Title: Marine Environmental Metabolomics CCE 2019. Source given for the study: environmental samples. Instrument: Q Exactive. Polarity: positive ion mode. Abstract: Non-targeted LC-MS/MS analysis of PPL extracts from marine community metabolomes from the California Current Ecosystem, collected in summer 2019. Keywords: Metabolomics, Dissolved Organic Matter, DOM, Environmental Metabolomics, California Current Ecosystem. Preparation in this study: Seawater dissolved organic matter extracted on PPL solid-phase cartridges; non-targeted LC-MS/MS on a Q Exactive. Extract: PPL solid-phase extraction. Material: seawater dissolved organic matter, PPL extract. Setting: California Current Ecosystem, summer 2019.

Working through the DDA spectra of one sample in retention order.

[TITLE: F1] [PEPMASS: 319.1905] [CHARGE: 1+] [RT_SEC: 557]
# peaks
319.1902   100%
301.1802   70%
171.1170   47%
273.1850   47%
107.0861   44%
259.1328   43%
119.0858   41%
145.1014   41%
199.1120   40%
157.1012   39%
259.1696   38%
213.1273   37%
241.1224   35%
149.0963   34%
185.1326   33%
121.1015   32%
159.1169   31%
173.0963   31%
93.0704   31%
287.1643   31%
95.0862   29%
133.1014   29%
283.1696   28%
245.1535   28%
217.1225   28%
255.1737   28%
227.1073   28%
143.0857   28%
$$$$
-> Ion formula C19H27O4+; adduct and structure open.
Assigned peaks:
- 93.0704 C7H9+
- 95.0862 C7H11+
- 107.0861 C8H11+
- 119.0858 C9H11+
- 121.1015 C9H13+
- 133.1014 C10H13+
- 143.0857 C11H11+
- 149.0963 C10H13O+
- 157.1012 C12H13+
- 159.1169 C12H15+
- 171.1170 C13H15+
- 173.0963 C12H13O+
- 185.1326 C14H17+
- 199.1120 C14H15O+
- 213.1273 C15H17O+
- 217.1225 C14H17O2+
- 241.1224 C16H17O2+ (C3H10O2 lost)
- 259.1696 C17H23O2+ (C2H4O2 lost)
- 273.1850 C18H25O2+ (CH2O2 lost)
- 283.1696 C19H23O2+ (2 H2O lost)
- 287.1643 C18H23O3+ (CH4O lost)
- 301.1802 C19H25O3+ (H2O lost)
- 319.1902 precursor

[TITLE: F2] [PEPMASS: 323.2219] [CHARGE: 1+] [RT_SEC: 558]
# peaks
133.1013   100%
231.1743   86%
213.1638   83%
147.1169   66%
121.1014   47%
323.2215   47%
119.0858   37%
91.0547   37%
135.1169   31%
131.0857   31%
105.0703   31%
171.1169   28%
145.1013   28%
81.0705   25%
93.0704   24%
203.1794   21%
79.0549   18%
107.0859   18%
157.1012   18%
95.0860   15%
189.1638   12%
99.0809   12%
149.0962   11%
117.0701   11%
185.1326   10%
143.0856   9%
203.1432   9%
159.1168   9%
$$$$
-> Ion formula C19H31O4+; adduct and structure open.
Assigned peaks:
- 79.0549 C6H7+
- 81.0705 C6H9+
- 91.0547 C7H7+
- 93.0704 C7H9+
- 95.0860 C7H11+
- 99.0809 C6H11O+
- 105.0703 C8H9+
- 107.0859 C8H11+
- 117.0701 C9H9+
- 119.0858 C9H11+
- 121.1014 C9H13+
- 131.0857 C10H11+
- 133.1013 C10H13+
- 135.1169 C10H15+
- 143.0856 C11H11+
- 147.1169 C11H15+
- 149.0962 C10H13O+
- 157.1012 C12H13+
- 159.1168 C12H15+
- 171.1169 C13H15+
- 189.1638 C14H21+
- 203.1432 C14H19O+
- 203.1794 C15H23+
- 213.1638 C16H21+
- 231.1743 C16H23O+ (C3H8O3 lost)
- 323.2215 precursor

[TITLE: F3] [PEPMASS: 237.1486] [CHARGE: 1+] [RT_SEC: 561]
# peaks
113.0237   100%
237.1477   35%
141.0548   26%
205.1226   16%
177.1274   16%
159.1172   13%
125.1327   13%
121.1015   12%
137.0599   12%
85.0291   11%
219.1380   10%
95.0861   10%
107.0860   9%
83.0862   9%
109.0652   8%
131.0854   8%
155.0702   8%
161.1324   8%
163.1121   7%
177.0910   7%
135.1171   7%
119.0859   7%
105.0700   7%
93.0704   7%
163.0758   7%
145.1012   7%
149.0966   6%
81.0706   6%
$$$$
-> Ion formula C14H21O3+; adduct and structure open.
Assigned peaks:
- 81.0706 C6H9+
- 83.0862 C6H11+
- 85.0291 C4H5O2+
- 93.0704 C7H9+
- 95.0861 C7H11+
- 105.0700 C8H9+
- 107.0860 C8H11+
- 109.0652 C7H9O+
- 113.0237 C5H5O3+
- 119.0859 C9H11+
- 121.1015 C9H13+
- 125.1327 C9H17+
- 131.0854 C10H11+
- 135.1171 C10H15+
- 137.0599 C8H9O2+
- 141.0548 C7H9O3+ (C7H12 lost)
- 149.0966 C10H13O+ (C4H8O2 lost)
- 155.0702 C8H11O3+ (C6H10 lost)
- 159.1172 C12H15+ (C2H6O3 lost)
- 161.1324 C12H17+ (C2H4O3 lost)
- 163.0758 C10H11O2+ (C4H10O lost)
- 163.1121 C11H15O+ (C3H6O2 lost)
- 177.0910 C11H13O2+ (C3H8O lost)
- 177.1274 C12H17O+ (C2H4O2 lost)
- 205.1226 C13H17O2+ (CH4O lost)
- 219.1380 C14H19O2+ (H2O lost)
- 237.1477 precursor

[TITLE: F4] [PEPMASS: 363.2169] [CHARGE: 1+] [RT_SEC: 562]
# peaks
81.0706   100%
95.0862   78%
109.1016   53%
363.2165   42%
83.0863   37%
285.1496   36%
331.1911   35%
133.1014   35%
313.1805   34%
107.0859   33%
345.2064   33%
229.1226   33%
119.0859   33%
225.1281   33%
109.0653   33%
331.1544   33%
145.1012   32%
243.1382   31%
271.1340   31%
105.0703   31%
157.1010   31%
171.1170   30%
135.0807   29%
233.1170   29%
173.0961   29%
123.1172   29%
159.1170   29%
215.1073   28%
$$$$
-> C21H31O5+; most likely C21H30O5 as [M+H]+. No structure assigned.
Candidates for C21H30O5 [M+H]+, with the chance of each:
- COC1C2=C(C(=O)C(=O)C(C(C)C)=C2O)C2(C)CCCC(C)(C)C2C1O (0.19)
- COC1C=C(CCC2(C)C(C)CCC3(C)C(C(=O)O)=CCCC32)C(=O)O1 (0.13)
- none of these (0.68)
Assigned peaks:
- 81.0706 C6H9+
- 83.0863 C6H11+
- 95.0862 C7H11+
- 105.0703 C8H9+
- 107.0859 C8H11+
- 109.0653 C7H9O+
- 109.1016 C8H13+
- 119.0859 C9H11+
- 123.1172 C9H15+
- 133.1014 C10H13+
- 135.0807 C9H11O+
- 157.1010 C12H13+
- 159.1170 C12H15+
- 171.1170 C13H15+
- 173.0961 C12H13O+
- 215.1073 C14H15O2+
- 229.1226 C15H17O2+
- 243.1382 C16H19O2+
- 285.1496 C18H21O3+ (C3H10O2 lost)
- 313.1805 C20H25O3+ (CH6O2 lost)
- 331.1911 C20H27O4+ (CH4O lost)
- 345.2064 C21H29O4+ (H2O lost)
- 363.2165 precursor

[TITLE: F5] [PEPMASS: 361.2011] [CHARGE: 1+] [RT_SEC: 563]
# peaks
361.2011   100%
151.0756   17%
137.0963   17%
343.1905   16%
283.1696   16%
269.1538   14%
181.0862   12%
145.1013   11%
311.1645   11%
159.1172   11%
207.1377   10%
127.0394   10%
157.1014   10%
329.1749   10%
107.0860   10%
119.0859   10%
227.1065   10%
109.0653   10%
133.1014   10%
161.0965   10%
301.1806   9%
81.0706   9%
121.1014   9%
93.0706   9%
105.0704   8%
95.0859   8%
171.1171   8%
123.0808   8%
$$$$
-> Ion formula C21H29O5+; adduct and structure open.
Assigned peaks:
- 81.0706 C6H9+
- 93.0706 C7H9+
- 95.0859 C7H11+
- 105.0704 C8H9+
- 107.0860 C8H11+
- 109.0653 C7H9O+
- 119.0859 C9H11+
- 121.1014 C9H13+
- 123.0808 C8H11O+
- 127.0394 C6H7O3+
- 133.1014 C10H13+
- 137.0963 C9H13O+
- 151.0756 C9H11O2+
- 157.1014 C12H13+
- 159.1172 C12H15+
- 161.0965 C11H13O+
- 171.1171 C13H15+
- 181.0862 C10H13O3+
- 269.1538 C18H21O2+ (C3H8O3 lost)
- 283.1696 C19H23O2+ (C2H6O3 lost)
- 301.1806 C19H25O3+ (C2H4O2 lost)
- 311.1645 C20H23O3+ (CH6O2 lost)
- 361.2011 precursor

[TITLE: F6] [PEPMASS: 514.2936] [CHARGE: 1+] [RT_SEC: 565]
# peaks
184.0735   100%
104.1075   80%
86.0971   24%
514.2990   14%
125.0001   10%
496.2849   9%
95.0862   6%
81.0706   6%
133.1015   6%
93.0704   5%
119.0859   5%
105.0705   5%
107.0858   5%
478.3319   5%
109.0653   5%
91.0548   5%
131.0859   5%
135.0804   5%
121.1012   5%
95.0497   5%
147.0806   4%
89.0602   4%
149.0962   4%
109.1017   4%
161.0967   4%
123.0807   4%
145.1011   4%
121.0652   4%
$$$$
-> [M+H]+ of LPC 18:5, C26H44NO7P (rule-based lipid annotation).
Assigned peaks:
- 81.0706 C6H9+
- 86.0971 C5H12N+
- 91.0548 C7H7+
- 93.0704 C7H9+
- 95.0497 C6H7O+
- 95.0862 C7H11+
- 104.1075 C5H14NO+
- 105.0705 C8H9+
- 107.0858 C8H11+
- 109.0653 C7H9O+
- 109.1017 C8H13+
- 119.0859 C9H11+
- 121.1012 C9H13+
- 125.0001 C2H6O4P+
- 131.0859 C10H11+
- 133.1015 C10H13+
- 135.0804 C9H11O+
- 147.0806 C10H11O+
- 149.0962 C10H13O+
- 184.0735 C5H15NO4P+
- 496.2849 C26H43NO6P+ (H2O lost)
- 514.2990 precursor

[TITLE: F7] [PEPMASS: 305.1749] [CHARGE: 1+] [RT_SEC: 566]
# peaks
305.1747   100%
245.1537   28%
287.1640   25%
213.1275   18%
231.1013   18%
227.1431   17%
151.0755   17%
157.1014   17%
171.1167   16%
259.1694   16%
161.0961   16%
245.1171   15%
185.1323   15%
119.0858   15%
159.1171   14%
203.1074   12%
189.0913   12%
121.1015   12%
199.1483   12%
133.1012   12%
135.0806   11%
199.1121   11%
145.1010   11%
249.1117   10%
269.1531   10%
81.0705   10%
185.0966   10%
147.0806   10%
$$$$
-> Ion formula C18H25O4+; adduct and structure open.
Assigned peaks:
- 81.0705 C6H9+
- 119.0858 C9H11+
- 121.1015 C9H13+
- 133.1012 C10H13+
- 135.0806 C9H11O+
- 147.0806 C10H11O+
- 151.0755 C9H11O2+
- 157.1014 C12H13+
- 159.1171 C12H15+
- 161.0961 C11H13O+
- 171.1167 C13H15+
- 185.0966 C13H13O+
- 185.1323 C14H17+
- 189.0913 C12H13O2+
- 199.1121 C14H15O+
- 199.1483 C15H19+
- 203.1074 C13H15O2+
- 213.1275 C15H17O+ (C3H8O3 lost)
- 227.1431 C16H19O+ (C2H6O3 lost)
- 245.1537 C16H21O2+ (C2H4O2 lost)
- 259.1694 C17H23O2+ (CH2O2 lost)
- 305.1747 precursor

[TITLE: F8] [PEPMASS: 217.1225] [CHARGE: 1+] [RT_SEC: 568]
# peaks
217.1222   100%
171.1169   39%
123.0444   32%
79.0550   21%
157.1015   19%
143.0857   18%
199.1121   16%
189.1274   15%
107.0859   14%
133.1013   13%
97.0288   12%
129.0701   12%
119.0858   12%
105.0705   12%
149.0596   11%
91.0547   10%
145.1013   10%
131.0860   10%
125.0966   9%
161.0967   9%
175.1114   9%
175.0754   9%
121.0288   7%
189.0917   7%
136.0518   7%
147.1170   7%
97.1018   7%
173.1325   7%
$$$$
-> Ion formula C14H17O2+; adduct and structure open.
Assigned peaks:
- 79.0550 C6H7+
- 91.0547 C7H7+
- 97.0288 C5H5O2+
- 97.1018 C7H13+
- 105.0705 C8H9+
- 107.0859 C8H11+
- 119.0858 C9H11+ (C5H6O2 lost)
- 121.0288 C7H5O2+ (C7H12 lost)
- 123.0444 C7H7O2+ (C7H10 lost)
- 125.0966 C8H13O+ (C6H4O lost)
- 129.0701 C10H9+ (C4H8O2 lost)
- 131.0860 C10H11+ (C4H6O2 lost)
- 133.1013 C10H13+ (C4H4O2 lost)
- 136.0518 C8H8O2+•
- 143.0857 C11H11+ (C3H6O2 lost)
- 147.1170 C11H15+ (C3H2O2 lost)
- 149.0596 C9H9O2+ (C5H8 lost)
- 157.1015 C12H13+ (C2H4O2 lost)
- 161.0967 C11H13O+ (C3H4O lost)
- 171.1169 C13H15+ (CH2O2 lost)
- 173.1325 C13H17+ (CO2 lost)
- 175.0754 C11H11O2+ (C3H6 lost)
- 175.1114 C12H15O+ (C2H2O lost)
- 189.0917 C12H13O2+ (C2H4 lost)
- 189.1274 C13H17O+ (CO lost)
- 199.1121 C14H15O+ (H2O lost)
- 217.1222 precursor

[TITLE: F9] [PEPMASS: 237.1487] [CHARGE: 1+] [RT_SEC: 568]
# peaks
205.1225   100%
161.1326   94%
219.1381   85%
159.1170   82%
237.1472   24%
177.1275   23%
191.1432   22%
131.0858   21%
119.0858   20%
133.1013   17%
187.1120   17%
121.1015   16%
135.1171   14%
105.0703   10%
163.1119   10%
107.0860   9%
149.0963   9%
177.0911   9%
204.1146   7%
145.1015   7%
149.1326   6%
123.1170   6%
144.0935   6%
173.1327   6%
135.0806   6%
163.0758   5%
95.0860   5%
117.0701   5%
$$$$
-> C14H21O3+; most likely C14H20O3 as [M+H]+. No structure assigned.
Assigned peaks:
- 95.0860 C7H11+
- 105.0703 C8H9+
- 107.0860 C8H11+
- 117.0701 C9H9+
- 119.0858 C9H11+
- 121.1015 C9H13+
- 123.1170 C9H15+
- 131.0858 C10H11+
- 133.1013 C10H13+
- 135.0806 C9H11O+
- 135.1171 C10H15+
- 149.0963 C10H13O+ (C4H8O2 lost)
- 149.1326 C11H17+ (C3H4O3 lost)
- 159.1170 C12H15+ (C2H6O3 lost)
- 161.1326 C12H17+ (C2H4O3 lost)
- 163.0758 C10H11O2+ (C4H10O lost)
- 163.1119 C11H15O+ (C3H6O2 lost)
- 173.1327 C13H17+ (CH2O2 + H2O lost)
- 177.0911 C11H13O2+ (C3H8O lost)
- 177.1275 C12H17O+ (C2H4O2 lost)
- 187.1120 C13H15O+ (CH6O2 lost)
- 191.1432 C13H19O+ (CH2O2 lost)
- 205.1225 C13H17O2+ (CH4O lost)
- 219.1381 C14H19O2+ (H2O lost)
- 237.1472 precursor

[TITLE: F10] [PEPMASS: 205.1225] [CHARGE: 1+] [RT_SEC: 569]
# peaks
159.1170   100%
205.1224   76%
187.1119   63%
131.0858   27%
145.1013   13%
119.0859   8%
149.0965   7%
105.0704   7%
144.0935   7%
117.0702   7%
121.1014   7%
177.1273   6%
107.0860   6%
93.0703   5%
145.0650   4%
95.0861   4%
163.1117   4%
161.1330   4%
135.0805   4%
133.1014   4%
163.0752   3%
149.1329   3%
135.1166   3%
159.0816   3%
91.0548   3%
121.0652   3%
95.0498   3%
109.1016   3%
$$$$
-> Ion formula C13H17O2+; adduct and structure open.
Assigned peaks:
- 93.0703 C7H9+
- 95.0861 C7H11+
- 105.0704 C8H9+
- 107.0860 C8H11+ (C5H6O2 lost)
- 117.0702 C9H9+ (C4H8O2 lost)
- 119.0859 C9H11+ (C4H6O2 lost)
- 121.1014 C9H13+ (C4H4O2 lost)
- 131.0858 C10H11+ (C3H6O2 lost)
- 145.0650 C10H9O+ (C3H8O lost)
- 149.0965 C10H13O+ (C3H4O lost)
- 159.1170 C12H15+ (CH2O2 lost)
- 163.1117 C11H15O+ (C2H2O lost)
- 177.1273 C12H17O+ (CO lost)
- 187.1119 C13H15O+ (H2O lost)
- 205.1224 precursor

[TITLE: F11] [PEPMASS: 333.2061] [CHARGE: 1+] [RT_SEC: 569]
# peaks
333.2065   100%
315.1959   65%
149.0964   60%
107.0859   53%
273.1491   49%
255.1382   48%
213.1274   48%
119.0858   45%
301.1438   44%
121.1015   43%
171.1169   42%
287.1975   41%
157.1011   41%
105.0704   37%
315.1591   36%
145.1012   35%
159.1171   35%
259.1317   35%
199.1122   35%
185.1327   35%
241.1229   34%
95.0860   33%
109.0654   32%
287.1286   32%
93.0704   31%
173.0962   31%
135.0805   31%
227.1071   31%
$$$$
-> Ion formula C20H29O4+; adduct and structure open.
Assigned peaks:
- 93.0704 C7H9+
- 95.0860 C7H11+
- 105.0704 C8H9+
- 107.0859 C8H11+
- 109.0654 C7H9O+
- 119.0858 C9H11+
- 121.1015 C9H13+
- 135.0805 C9H11O+
- 149.0964 C10H13O+
- 157.1011 C12H13+
- 159.1171 C12H15+
- 171.1169 C13H15+
- 173.0962 C12H13O+
- 185.1327 C14H17+
- 199.1122 C14H15O+
- 213.1274 C15H17O+
- 255.1382 C17H19O2+ (C3H10O2 lost)
- 273.1491 C17H21O3+ (C3H8O lost)
- 315.1959 C20H27O3+ (H2O lost)
- 333.2065 precursor

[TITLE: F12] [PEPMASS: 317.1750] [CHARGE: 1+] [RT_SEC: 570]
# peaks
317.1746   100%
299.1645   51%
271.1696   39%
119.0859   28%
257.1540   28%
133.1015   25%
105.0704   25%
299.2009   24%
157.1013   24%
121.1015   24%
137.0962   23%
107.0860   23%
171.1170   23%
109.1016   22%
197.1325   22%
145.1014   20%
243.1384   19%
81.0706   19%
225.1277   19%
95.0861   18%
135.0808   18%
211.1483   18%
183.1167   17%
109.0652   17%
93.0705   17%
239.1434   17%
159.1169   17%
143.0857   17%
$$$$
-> Ion formula C19H25O4+; adduct and structure open.
Assigned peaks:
- 81.0706 C6H9+
- 93.0705 C7H9+
- 95.0861 C7H11+
- 105.0704 C8H9+
- 107.0860 C8H11+
- 109.0652 C7H9O+
- 109.1016 C8H13+
- 119.0859 C9H11+
- 121.1015 C9H13+
- 133.1015 C10H13+
- 135.0808 C9H11O+
- 137.0962 C9H13O+
- 143.0857 C11H11+
- 157.1013 C12H13+
- 159.1169 C12H15+
- 171.1170 C13H15+
- 183.1167 C14H15+
- 197.1325 C15H17+
- 211.1483 C16H19+
- 225.1277 C16H17O+ (C3H8O3 lost)
- 239.1434 C17H19O+ (C2H6O3 lost)
- 243.1384 C16H19O2+ (C3H6O2 lost)
- 257.1540 C17H21O2+ (C2H4O2 lost)
- 271.1696 C18H23O2+ (CH2O2 lost)
- 299.1645 C19H23O3+ (H2O lost)
- 317.1746 precursor

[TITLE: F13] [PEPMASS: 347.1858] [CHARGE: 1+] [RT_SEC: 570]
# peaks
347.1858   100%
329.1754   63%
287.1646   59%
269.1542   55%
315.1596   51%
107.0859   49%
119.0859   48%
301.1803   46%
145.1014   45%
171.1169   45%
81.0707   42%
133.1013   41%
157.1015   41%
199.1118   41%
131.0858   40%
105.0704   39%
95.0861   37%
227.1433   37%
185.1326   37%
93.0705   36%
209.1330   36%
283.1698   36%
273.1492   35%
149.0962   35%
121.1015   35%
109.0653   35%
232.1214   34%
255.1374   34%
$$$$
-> Ion formula C20H27O5+; adduct and structure open.
Assigned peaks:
- 81.0707 C6H9+
- 93.0705 C7H9+
- 95.0861 C7H11+
- 105.0704 C8H9+
- 107.0859 C8H11+
- 109.0653 C7H9O+
- 119.0859 C9H11+
- 121.1015 C9H13+
- 131.0858 C10H11+
- 133.1013 C10H13+
- 149.0962 C10H13O+
- 157.1015 C12H13+
- 171.1169 C13H15+
- 185.1326 C14H17+
- 199.1118 C14H15O+
- 209.1330 C16H17+
- 227.1433 C16H19O+
- 269.1542 C18H21O2+ (C2H6O3 lost)
- 273.1492 C17H21O3+ (C3H6O2 lost)
- 283.1698 C19H23O2+ (CH2O2 + H2O lost)
- 287.1646 C18H23O3+ (C2H4O2 lost)
- 301.1803 C19H25O3+ (CH2O2 lost)
- 315.1596 C19H23O4+ (CH4O lost)
- 329.1754 C20H25O4+ (H2O lost)
- 347.1858 precursor

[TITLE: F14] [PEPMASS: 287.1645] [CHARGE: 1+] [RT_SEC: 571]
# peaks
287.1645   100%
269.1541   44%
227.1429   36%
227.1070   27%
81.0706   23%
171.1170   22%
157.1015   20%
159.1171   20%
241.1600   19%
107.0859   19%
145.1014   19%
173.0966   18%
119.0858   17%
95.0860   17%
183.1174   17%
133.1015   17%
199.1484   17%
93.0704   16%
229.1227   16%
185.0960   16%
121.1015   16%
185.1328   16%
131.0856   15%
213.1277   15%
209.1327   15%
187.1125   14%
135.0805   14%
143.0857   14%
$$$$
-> Ion formula C18H23O3+; adduct and structure open.
Assigned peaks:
- 81.0706 C6H9+
- 93.0704 C7H9+
- 95.0860 C7H11+
- 107.0859 C8H11+
- 119.0858 C9H11+
- 121.1015 C9H13+
- 131.0856 C10H11+
- 133.1015 C10H13+
- 135.0805 C9H11O+
- 143.0857 C11H11+
- 157.1015 C12H13+
- 159.1171 C12H15+
- 171.1170 C13H15+
- 173.0966 C12H13O+
- 183.1174 C14H15+
- 185.0960 C13H13O+
- 185.1328 C14H17+
- 187.1125 C13H15O+
- 199.1484 C15H19+ (C3H4O3 lost)
- 209.1327 C16H17+ (C2H6O3 lost)
- 213.1277 C15H17O+ (C3H6O2 lost)
- 227.1070 C15H15O2+ (C3H8O lost)
- 229.1227 C15H17O2+ (C3H6O lost)
- 241.1600 C17H21O+ (CH2O2 lost)
- 269.1541 C18H21O2+ (H2O lost)
- 287.1645 precursor

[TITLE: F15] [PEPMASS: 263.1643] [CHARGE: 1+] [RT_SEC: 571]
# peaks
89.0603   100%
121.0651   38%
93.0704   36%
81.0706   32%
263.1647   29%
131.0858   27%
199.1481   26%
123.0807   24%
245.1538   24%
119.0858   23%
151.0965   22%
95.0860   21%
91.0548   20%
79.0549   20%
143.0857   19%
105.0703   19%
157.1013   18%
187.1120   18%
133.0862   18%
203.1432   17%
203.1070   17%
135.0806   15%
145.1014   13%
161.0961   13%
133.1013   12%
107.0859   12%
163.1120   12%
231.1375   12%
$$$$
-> C16H23O3+; most likely C16H22O3 as [M+H]+. No structure assigned.
Candidates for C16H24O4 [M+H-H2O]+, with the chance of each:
- CC1CCCC=CC2CC(O)CC2C(O)C=CC(=O)O1 (0.17)
- none of these (0.83)
Assigned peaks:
- 79.0549 C6H7+
- 81.0706 C6H9+
- 91.0548 C7H7+
- 93.0704 C7H9+
- 95.0860 C7H11+
- 105.0703 C8H9+
- 107.0859 C8H11+
- 119.0858 C9H11+
- 121.0651 C8H9O+
- 123.0807 C8H11O+
- 131.0858 C10H11+
- 133.1013 C10H13+
- 135.0806 C9H11O+
- 143.0857 C11H11+
- 157.1013 C12H13+
- 161.0961 C11H13O+
- 163.1120 C11H15O+
- 187.1120 C13H15O+ (C3H8O2 lost)
- 199.1481 C15H19+ (CH2O2 + H2O lost)
- 203.1070 C13H15O2+ (C3H8O lost)
- 203.1432 C14H19O+ (C2H4O2 lost)
- 245.1538 C16H21O2+ (H2O lost)
- 263.1647 precursor

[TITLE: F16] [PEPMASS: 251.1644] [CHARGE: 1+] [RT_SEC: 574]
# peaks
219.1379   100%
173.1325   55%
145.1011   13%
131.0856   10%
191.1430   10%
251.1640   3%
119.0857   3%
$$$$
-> C15H23O3+; most likely C15H22O3 as [M+H]+. No structure assigned.
Candidates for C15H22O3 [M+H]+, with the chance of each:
- C=C1C2CCC(C)(C)C1CCC(=O)C2C(=O)OC (0.06)
- 3-(2-adamantyl)-2-(methoxymethyl)prop-2-enoic acid, COCC(=CC1C2CC3CC(C2)CC1C3)C(=O)O (0.04)
- none of these (0.90)
Assigned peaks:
- 131.0856 C10H11+
- 173.1325 C13H17+ (C2H6O3 lost)
- 191.1430 C13H19O+ (C2H4O2 lost)
- 219.1379 C14H19O2+ (CH4O lost)
- 251.1640 precursor

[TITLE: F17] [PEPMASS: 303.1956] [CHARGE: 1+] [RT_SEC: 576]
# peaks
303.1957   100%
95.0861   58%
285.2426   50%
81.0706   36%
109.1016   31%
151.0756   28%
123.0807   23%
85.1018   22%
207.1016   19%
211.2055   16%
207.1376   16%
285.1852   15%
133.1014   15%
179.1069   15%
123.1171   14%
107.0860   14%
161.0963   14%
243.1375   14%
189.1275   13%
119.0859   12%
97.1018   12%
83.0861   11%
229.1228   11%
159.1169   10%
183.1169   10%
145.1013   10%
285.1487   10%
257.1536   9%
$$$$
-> Ion formula C19H27O3+; adduct and structure open.
Assigned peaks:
- 81.0706 C6H9+
- 83.0861 C6H11+
- 85.1018 C6H13+
- 95.0861 C7H11+
- 97.1018 C7H13+
- 107.0860 C8H11+
- 109.1016 C8H13+
- 119.0859 C9H11+
- 123.0807 C8H11O+
- 123.1171 C9H15+
- 133.1014 C10H13+
- 151.0756 C9H11O2+
- 159.1169 C12H15+
- 161.0963 C11H13O+
- 179.1069 C11H15O2+
- 183.1169 C14H15+
- 189.1275 C13H17O+
- 207.1016 C12H15O3+ (C7H12 lost)
- 229.1228 C15H17O2+ (C4H10O lost)
- 285.1852 C19H25O2+ (H2O lost)
- 303.1957 precursor

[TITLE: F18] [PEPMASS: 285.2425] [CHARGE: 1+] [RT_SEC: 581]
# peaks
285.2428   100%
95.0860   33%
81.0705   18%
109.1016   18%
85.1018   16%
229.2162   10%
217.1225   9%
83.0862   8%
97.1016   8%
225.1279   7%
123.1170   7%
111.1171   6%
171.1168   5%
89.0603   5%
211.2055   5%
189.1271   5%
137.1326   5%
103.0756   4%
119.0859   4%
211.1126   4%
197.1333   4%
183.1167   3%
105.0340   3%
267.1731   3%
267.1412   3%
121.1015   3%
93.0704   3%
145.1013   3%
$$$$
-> Ion formula C17H33O3+; adduct and structure open. Possibly formed in the source.
Assigned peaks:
- 81.0705 C6H9+
- 83.0862 C6H11+
- 85.1018 C6H13+
- 93.0704 C7H9+
- 95.0860 C7H11+
- 97.1016 C7H13+
- 103.0756 C5H11O2+
- 109.1016 C8H13+
- 111.1171 C8H15+
- 119.0859 C9H11+
- 121.1015 C9H13+
- 123.1170 C9H15+
- 137.1326 C10H17+
- 211.2055 C14H27O+ (C3H6O2 lost)
- 229.2162 C14H29O2+ (C3H4O lost)
- 285.2428 precursor

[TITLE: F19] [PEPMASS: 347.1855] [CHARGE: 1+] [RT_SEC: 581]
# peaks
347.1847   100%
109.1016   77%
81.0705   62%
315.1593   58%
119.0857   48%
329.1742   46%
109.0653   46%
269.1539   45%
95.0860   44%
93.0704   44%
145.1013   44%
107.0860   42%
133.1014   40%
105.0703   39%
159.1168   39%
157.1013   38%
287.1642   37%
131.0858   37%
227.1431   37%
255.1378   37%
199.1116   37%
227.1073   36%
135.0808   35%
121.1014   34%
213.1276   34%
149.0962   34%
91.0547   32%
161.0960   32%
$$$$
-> Ion formula C20H27O5+; adduct and structure open.
Assigned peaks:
- 81.0705 C6H9+
- 91.0547 C7H7+
- 93.0704 C7H9+
- 95.0860 C7H11+
- 105.0703 C8H9+
- 107.0860 C8H11+
- 109.0653 C7H9O+
- 109.1016 C8H13+
- 119.0857 C9H11+
- 121.1014 C9H13+
- 131.0858 C10H11+
- 133.1014 C10H13+
- 135.0808 C9H11O+
- 149.0962 C10H13O+
- 157.1013 C12H13+
- 159.1168 C12H15+
- 161.0960 C11H13O+
- 199.1116 C14H15O+
- 213.1276 C15H17O+
- 227.1073 C15H15O2+
- 227.1431 C16H19O+
- 269.1539 C18H21O2+ (C2H6O3 lost)
- 347.1847 precursor

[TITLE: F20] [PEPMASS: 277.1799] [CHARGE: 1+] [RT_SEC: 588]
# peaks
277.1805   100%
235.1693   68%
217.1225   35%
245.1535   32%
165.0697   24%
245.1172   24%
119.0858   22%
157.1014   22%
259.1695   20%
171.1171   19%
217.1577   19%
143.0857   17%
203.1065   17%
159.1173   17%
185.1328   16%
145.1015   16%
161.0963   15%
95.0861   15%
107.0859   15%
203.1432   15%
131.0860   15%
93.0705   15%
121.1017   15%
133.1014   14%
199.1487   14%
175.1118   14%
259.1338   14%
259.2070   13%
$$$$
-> Ion formula C17H25O3+; adduct and structure open.
Assigned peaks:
- 93.0705 C7H9+
- 95.0861 C7H11+
- 107.0859 C8H11+
- 119.0858 C9H11+
- 121.1017 C9H13+
- 131.0860 C10H11+
- 133.1014 C10H13+
- 143.0857 C11H11+
- 157.1014 C12H13+
- 159.1173 C12H15+
- 161.0963 C11H13O+
- 171.1171 C13H15+
- 175.1118 C12H15O+
- 185.1328 C14H17+ (C3H8O3 lost)
- 199.1487 C15H19+ (C2H6O3 lost)
- 203.1065 C13H15O2+ (C4H10O lost)
- 203.1432 C14H19O+ (C3H6O2 lost)
- 217.1225 C14H17O2+ (C3H8O lost)
- 235.1693 C15H23O2+ (C2H2O lost)
- 259.1695 C17H23O2+ (H2O lost)
- 277.1805 precursor
